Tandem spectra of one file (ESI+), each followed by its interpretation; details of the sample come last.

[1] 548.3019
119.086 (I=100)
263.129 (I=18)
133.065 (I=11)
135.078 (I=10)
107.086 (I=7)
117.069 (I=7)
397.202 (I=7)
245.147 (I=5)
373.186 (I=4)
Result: Fragments: 133.065 C9H9O+, 119.086 C9H11+. Formula only (level 4): C22H41N7O9, [M+H]+. RT = 11.9 min

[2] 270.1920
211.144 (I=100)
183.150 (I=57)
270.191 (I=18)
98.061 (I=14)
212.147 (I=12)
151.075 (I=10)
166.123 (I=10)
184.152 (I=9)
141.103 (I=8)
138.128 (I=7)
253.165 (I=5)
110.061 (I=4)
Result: Fragments: 211.144 C11H19N2O2+, 183.150 C10H19N2O+, 151.075 C9H11O2+, 98.061 C5H8NO+. Ion C12H24N5O2+, likely [M+H]+ of C12H23N5O2; structure open. Class: Carboxylic acids and derivatives. RT = 7.8 min.
Possible structures for C12H23N5O2 [M+H]+ (probability): cyclo(L-Leu-Arg), CC(C)CC1NC(=O)C(CCCNC(=N)N)NC1=O, p=0.44; CCC(C)C1NC(=O)C(CCCNC(=N)N)NC1=O (in silico), p=0.07; other, p=0.49

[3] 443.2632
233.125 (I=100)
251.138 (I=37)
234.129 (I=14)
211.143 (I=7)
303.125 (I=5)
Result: Ion formula C22H36N4NaO4+; adduct and structure open. RT = 8.9 min

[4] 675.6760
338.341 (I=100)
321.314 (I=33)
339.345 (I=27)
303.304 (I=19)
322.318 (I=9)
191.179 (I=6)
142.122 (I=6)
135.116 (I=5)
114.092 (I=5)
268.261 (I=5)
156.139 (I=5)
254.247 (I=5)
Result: Fragments: 338.341 C22H44NO+, 321.314 C22H41O+, 191.179 C14H23+, 142.122 C8H16NO+. Ion formula C44H87N2O2+; adduct and structure open. RT = 19.5 min

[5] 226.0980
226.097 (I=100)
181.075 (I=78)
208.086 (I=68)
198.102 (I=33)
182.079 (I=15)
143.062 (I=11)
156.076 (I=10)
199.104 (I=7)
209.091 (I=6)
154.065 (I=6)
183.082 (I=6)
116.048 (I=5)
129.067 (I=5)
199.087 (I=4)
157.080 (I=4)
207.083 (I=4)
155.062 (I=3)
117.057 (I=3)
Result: Peaks explained: 208.086 C13H10N3+, 198.102 C12H12N3+, 181.075 C12H9N2+, 143.062 C9H7N2+. Ion C13H12N3O+, likely [M+H]+ of C13H11N3O; structure open. RT = 9.7 min

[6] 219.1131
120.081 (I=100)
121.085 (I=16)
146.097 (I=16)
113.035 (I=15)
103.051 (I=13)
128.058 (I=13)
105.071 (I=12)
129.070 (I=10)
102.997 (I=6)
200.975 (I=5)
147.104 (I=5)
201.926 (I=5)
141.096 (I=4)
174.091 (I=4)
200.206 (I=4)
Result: Fragments: 146.097 C10H12N+, 120.081 C8H10N+, 113.035 C4H5N2O2+. Ion C12H15N2O2+, likely [M+H]+ of C12H14N2O2; structure open. RT = 8.6 min.
Possible structures for C12H14N2O2 [M+H]+ (probability): Cyclo(L-Phe-Ala), CC1NC(=O)C(Cc2ccccc2)NC1=O, p=0.45; other, p=0.55

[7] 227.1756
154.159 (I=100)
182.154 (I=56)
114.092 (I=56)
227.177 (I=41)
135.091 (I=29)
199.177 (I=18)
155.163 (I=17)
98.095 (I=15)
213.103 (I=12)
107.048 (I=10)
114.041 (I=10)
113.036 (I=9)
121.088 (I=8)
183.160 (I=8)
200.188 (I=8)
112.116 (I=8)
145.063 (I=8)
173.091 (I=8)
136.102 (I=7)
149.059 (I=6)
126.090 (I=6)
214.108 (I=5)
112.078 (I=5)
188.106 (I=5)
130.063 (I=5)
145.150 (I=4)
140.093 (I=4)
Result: Peaks explained: 182.154 C11H20NO+, 154.159 C10H20N+. Ion formula C12H23N2O2+; adduct and structure open. Class: Carboxylic acids and derivatives. RT = 9.3 min

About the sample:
Study organism: Colostethus panamansis
Instrument: maXis
Study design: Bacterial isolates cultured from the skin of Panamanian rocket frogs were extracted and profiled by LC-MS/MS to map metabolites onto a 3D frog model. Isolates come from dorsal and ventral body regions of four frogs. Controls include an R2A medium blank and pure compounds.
Run details: extract: ethyl acetate; medium: R2A broth; setting: ventral skin
Dataset: 3D molecular cartography of the Panamanian rocket frog Colostethus panamansis (Dendrobatidae)
